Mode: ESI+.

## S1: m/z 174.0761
strong (>30%): 128.071 [C6H10NO2+ (loss of CH2O2)]
medium (5-30%): 82.065 [C5H8N+ (loss of C2H4O4)] 174.076 [precursor]
weak (<5%): 60.056 70.065 [C4H8N+ (loss of C3H4O4)] 114.055 [C5H8NO2+ (loss of C2H4O2)]
Result: Level 3: related to the [M+H]+ ion of a known compound, CCC(NC(C)C(=O)O)C(=O)O, with -H2 (-2.0157 Da). Formula C7H11NO4, [M+H]+. Reads as two fewer hydrogens (one more ring or double bond). Treat the relationship as a lead only. RT = 0.3 min

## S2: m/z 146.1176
strong (>30%): 100.112 [C6H14N+ (loss of CH2O2)] 146.118 [precursor]
medium (5-30%): 60.081 [C3H10N+ (loss of C4H6O2)] 72.081 [C4H10N+ (loss of C3H6O2)] 84.081 86.096 [C5H12N+ (loss of C2H4O2)] 87.044 [C4H7O2+ (loss of C3H9N)] 91.054 119.049 128.107 [C7H14NO+ (loss of H2O)]
Result: Level 3: related to the [M+H]+ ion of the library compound, CCCCCCCCCNC(C)(C)C(=O)O, with -C6H12 (-84.0939 Da). Likely C7H15NO2, observed as [M+H]+. The link is tentative. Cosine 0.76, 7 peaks. RT = 0.3 min

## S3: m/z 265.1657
strong (>30%): 72.056 220.145 [C12H18N3O+ (loss of CH3NO)] 265.166 [precursor]
medium (5-30%): 60.056 73.064 74.024 [C2H4NO2+ (loss of C11H17N3)] 117.070 [C9H9+ (loss of C4H12N4O2)] 133.101 [C10H13+ (loss of C3H8N4O2)] 143.086 [C11H11+ (loss of C2H10N4O2)] 160.112 [C11H14N+ (loss of C2H7N3O2)] 191.142 [C11H17N3+•] 192.149 [C11H18N3+ (loss of C2H3NO2)] 248.139 [C13H18N3O2+ (loss of NH3)]
weak (<5%): 105.070 [C8H9+ (loss of C5H12N4O2)]
Result: C13H21N4O2+; most likely C13H20N4O2 as [M+H]+. No structure assigned. Confidence 0.94. RT = 0.5 min

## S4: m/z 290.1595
strong (>30%): 85.028 [C4H5O2+] 111.044 [C6H7O2+ (loss of C7H17NO4)] 213.076 [C10H13O5+ (loss of C3H11NO)] 290.160 [precursor]
medium (5-30%): 60.081 [C3H10N+] 70.066 [C4H8N+] 84.081 [C5H10N+] 86.097 [C5H12N+] 101.060 [C5H9O2+ (loss of C8H15NO4)] 129.055 [C6H9O3+ (loss of C7H15NO3)] 144.102 [C7H14NO2+ (loss of C6H10O4)] 147.065 [C6H11O4+ (loss of C7H13NO2)] 173.128 231.086 [C10H15O6+ (loss of C3H9N)]
Result: acylcarnitine; CAR 6:1;O2; C13H23NO6; [M+H]+. RT = 0.5 min

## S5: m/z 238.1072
strong (>30%): 132.081 [C9H10N+ (loss of C3H6O4)] 178.086 [C10H12NO2+ (loss of C2H4O2)] 192.102 [C11H14NO2+ (loss of CH2O2)] 238.106 [precursor]
medium (5-30%): 58.066 [C3H8N+ (loss of C9H8O4)] 72.081 [C4H10N+ (loss of C8H6O4)] 84.081 [C5H10N+ (loss of C7H6O4)] 101.107 107.049 [C7H7O+ (loss of C5H9NO3)] 120.081 [C8H10N+ (loss of C4H6O4)] 174.092 [C11H12NO+ (loss of CH2O2 + H2O)] 194.082 [C10H12NO3+ (loss of C2H4O)] 195.113 220.133
Result: C12H16NO4+; most likely C12H15NO4 as [M+H]+. No structure assigned. Likely class: Carboxylic acids and derivatives. Confidence 0.94. RT = 0.6 min.
Candidates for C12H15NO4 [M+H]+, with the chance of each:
2-(2-carboxyethylamino)-3-phenylpropanoic acid, O=C(O)CCNC(Cc1ccccc1)C(=O)O (in silico) (22%)
something else (78%)

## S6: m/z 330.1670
strong (>30%): 70.065 [C4H8N+] 84.081 [C5H10N+] 185.092 [C8H13N2O3+ (loss of C6H11NO3)]
medium (5-30%): 72.081 [C4H10N+] 86.096 [C5H12N+] 100.076 [C5H10NO+] 114.066 [C4H8N3O+] 114.091 [C6H12NO+] 129.102 [C6H13N2O+] 188.176 199.145 [C10H19N2O2+ (loss of C4H5NO4)] 213.086 215.139 [C10H19N2O3+ (loss of C4H5NO3)]
weak (<5%): 167.080
Result: C14H24N3O6+; most likely C14H23N3O6 as [M+H]+. No structure assigned. Confidence 0.97. RT = 0.6 min

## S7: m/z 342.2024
strong (>30%): 110.071 [C5H8N3+] 342.203 [precursor]
medium (5-30%): 70.065 [C4H8N+] 95.060 [C5H7N2+] 112.087 [C5H10N3+] 156.077 [C6H10N3O2+ (loss of C10H18O3)] 296.196 [C15H26N3O3+ (loss of CH2O2)]
weak (<5%): 72.081 [C4H10N+] 84.081 [C5H10N+]
Result: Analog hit: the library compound | CCCCCCCCC(=O)NC(Cc1c[nH]cn1)C(=O)O | [M+H]+ | delta +46.0055 | +CH2O2. So [M+H]+ of C16H27N3O5. The scaffold is a hypothesis. RT = 0.7 min

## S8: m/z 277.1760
strong (>30%): 100.076 [C5H10NO+ (loss of C7H15NO4)] 118.086 [C5H12NO2+ (loss of C7H13NO3)]
medium (5-30%): 84.081 [C5H10N+ (loss of C7H15NO5)] 91.913 118.050 [C4H8NO3+ (loss of C8H17NO2)] 185.107 231.112 259.114 277.176 [precursor]
Result: C12H25N2O5+; most likely C12H24N2O5 as [M+H]+. No structure assigned. Likely class: Carboxylic acids and derivatives. Confidence 0.95. RT = 0.7 min

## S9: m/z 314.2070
strong (>30%): 110.071 [C5H8N3+] 314.207 [precursor]
medium (5-30%): 70.066 [C4H8N+] 84.081 [C5H10N+] 130.065 [C9H8N+ (loss of C6H20N2O4)] 156.077 [C6H10N3O2+ (loss of C9H18O2)] 209.027 253.785 268.202 [C14H26N3O2+ (loss of CH2O2)] 269.185
Result: Composition C15H28N3O4+; not identified further. Confidence 0.99. RT = 1.0 min

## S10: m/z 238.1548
strong (>30%): 72.081 [C4H10N+ (loss of C8H10N2O2)] 120.081 [C8H10N+ (loss of C4H10N2O2)] 196.144 [C10H18N3O+ (loss of C2H2O)]
medium (5-30%): 125.071 [C6H9N2O+ (loss of C6H11NO)] 137.107 [C8H13N2+ (loss of C4H7NO2)] 179.118 [C10H15N2O+ (loss of C2H5NO)] 220.145 [C12H18N3O+ (loss of H2O)] 238.156 [precursor]
weak (<5%): 83.060 114.091 [C6H12NO+ (loss of C6H8N2O)] 160.195 178.133 [C10H16N3+ (loss of C2H4O2)] 197.148
Result: C12H20N3O2+; most likely C12H19N3O2 as [M+H]+. No structure assigned. Confidence 0.77. RT = 1.1 min

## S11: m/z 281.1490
strong (>30%): 281.149 [precursor]
medium (5-30%): 86.097 [C5H12N+ (loss of C9H9NO4)] 120.081 [C8H10N+ (loss of C6H11NO4)] 147.092 [C9H11N2+ (loss of C5H10O4)]
weak (<5%): 91.910 216.119 263.135
Result: C14H21N2O4+; most likely C14H20N2O4 as [M+H]+. No structure assigned. Confidence 0.85. RT = 1.3 min

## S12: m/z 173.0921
strong (>30%): 116.071 [C5H10NO2+ (loss of C2H3NO)]
medium (5-30%): 70.065 [C4H8N+ (loss of C3H5NO3)] 127.087 [C6H11N2O+ (loss of CH2O2)] 149.940 173.092 [precursor]
Result: Composition C7H13N2O3+; not identified further. Likely class: Carboxylic acids and derivatives. Confidence 1.00. RT = 1.9 min

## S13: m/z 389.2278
strong (>30%): 84.081 [C5H10N+] 128.071 [C6H10NO2+] 130.086 [C6H12NO2+] 203.103 [C8H15N2O4+ (loss of C10H18O3)] 389.228 [precursor]
medium (5-30%): 70.065 [C4H8N+] 79.012 82.065 [C5H8N+] 98.096 [C6H12N+] 142.086 [C7H12NO2+] 180.810 312.014
weak (<5%): 58.082
Result: C18H33N2O7+; most likely C18H32N2O7 as [M+H]+. No structure assigned. Likely class: Carboxylic acids and derivatives. Confidence 0.93. RT = 1.9 min

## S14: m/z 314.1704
strong (>30%): 116.070 [C5H10NO2+ (loss of C9H14N2O3)] 173.092 [C7H13N2O3+ (loss of C7H11NO2)]
medium (5-30%): 61.904 72.081 [C4H10N+] 94.011 114.091 [C6H12NO+] 157.076 [C10H9N2+ (loss of C4H15NO5)] 194.972 314.169 [precursor]
Result: C14H24N3O5+; most likely C14H23N3O5 as [M+H]+. No structure assigned. Likely class: Polypeptides. Confidence 0.96. RT = 1.9 min.
Candidates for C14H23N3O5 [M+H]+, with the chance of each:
CC(=O)NC(C(=O)NCC(=O)N1CCCC1C(=O)O)C(C)C (in silico) (17%)
something else (83%)

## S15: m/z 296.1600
strong (>30%): 296.160 [precursor]
medium (5-30%): 70.065 [C4H8N+] 84.081 [C5H10N+] 136.076 [C8H10NO+ (loss of C6H12N2O3)] 137.178 156.066 [C7H10NO3+ (loss of C7H12N2O)] 181.097 [C9H13N2O2+ (loss of C5H9NO2)]
Result: C14H22N3O4+; most likely C14H21N3O4 as [M+H]+. No structure assigned. Confidence 0.72. RT = 1.9 min

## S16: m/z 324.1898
strong (>30%): 211.105 [C8H16N2NaO3+ (loss of C6H11NO)] 324.189 [precursor]
medium (5-30%): 70.066 [C4H8N+] 154.084 [C6H13NNaO2+ (loss of C8H14N2O2)]
weak (<5%): 60.056 84.081 [C5H10N+] 86.097 [C5H12N+] 96.010 115.111 150.053 [C6H9NNaO2+ (loss of C8H18N2O2)]
Result: C14H27N3NaO4+; most likely C14H27N3O4 as [M+Na]+. No structure assigned. Confidence 0.94. RT = 2.1 min

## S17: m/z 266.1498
strong (>30%): 72.056 220.145 [C12H18N3O+ (loss of CH2O2)] 266.150 [precursor]
medium (5-30%): 60.056 70.065 [C4H8N+ (loss of C9H12N2O3)] 117.070 [C9H9+ (loss of C4H11N3O3)] 143.086 [C11H11+ (loss of C2H9N3O3)] 189.091 [C12H13O2+ (loss of CH7N3O)] 192.149 [C11H18N3+ (loss of C2H2O3)] 248.140 [C13H18N3O2+ (loss of H2O)]
weak (<5%): 105.070 [C8H9+ (loss of C5H11N3O3)] 133.101 [C10H13+ (loss of C3H7N3O3)] 161.096 [C11H13O+ (loss of C2H7N3O2)] 171.080 [C12H11O+ (loss of CH9N3O2)]
Result: C13H20N3O3+; most likely C13H19N3O3 as [M+H]+. No structure assigned. Confidence 0.84. RT = 2.2 min

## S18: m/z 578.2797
strong (>30%): 578.280 [precursor]
medium (5-30%): 138.053 [C5H9NNaO2+] 235.106 237.121 [C10H18N2NaO3+] 239.101 [C9H16N2NaO4+] 267.095 [C10H16N2NaO5+] 285.106 [C10H18N2NaO6+] 294.142 334.174 [C15H25N3NaO4+] 338.169 [C14H25N3NaO5+] 384.174 [C15H27N3NaO7+ (loss of C10H14N2O2)] 437.200 [C18H30N4NaO7+ (loss of C7H11NO2)] 481.227 534.254
Result: C25H41N5NaO9+; most likely C25H41N5O9 as [M+Na]+. No structure assigned. Confidence 0.94. RT = 2.3 min

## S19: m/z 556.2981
strong (>30%): 70.065 [C4H8N+] 213.124 [C10H17N2O3+]
medium (5-30%): 72.081 [C4H10N+] 74.060 [C3H8NO+] 116.070 [C5H10NO2+] 209.091 [C10H13N2O3+] 227.103 [C10H15N2O4+]
weak (<5%): 213.144
Result: Composition C25H42N5O9+; not identified further. Likely class: Polypeptides. Confidence 0.99. RT = 2.3 min

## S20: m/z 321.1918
strong (>30%): 321.192 [precursor]
medium (5-30%): 60.056 72.056 117.070 [C9H9+] 143.086 [C11H11+ (loss of C5H14N4O3)] 160.112 [C11H14N+ (loss of C5H11N3O3)] 187.123 [C12H15N2+ (loss of C4H10N2O3)] 189.091 [C12H13O2+ (loss of C4H12N4O)] 202.134 [C12H16N3+ (loss of C4H9NO3)] 206.118 [C12H16NO2+ (loss of C4H9N3O)] 220.144 [C12H18N3O+ (loss of C4H7NO2)] 231.113 [C13H15N2O2+ (loss of C3H10N2O)] 304.165 [C16H22N3O3+ (loss of NH3)]
weak (<5%): 191.142 [C11H17N3+•]
Result: C16H25N4O3+; most likely C16H24N4O3 as [M+H]+. No structure assigned. Likely class: Carboxylic acids and derivatives. Confidence 0.80. RT = 2.5 min

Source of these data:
Organism or sample type: Mus musculus
MS platform: Q Exactive
Sample metadata: latitude and longitude as deposited: 40.10 N, 107.25 W; method: C18 reverse phase, positive mode, Q Exactive; setting: normal light:dark cycle; time: day -1; social defeat: SD; strain: C57BL/6N; material: feces; treatment: vehicle (borate-buffered saline)
Study: ONR Primary - Stool
Accession: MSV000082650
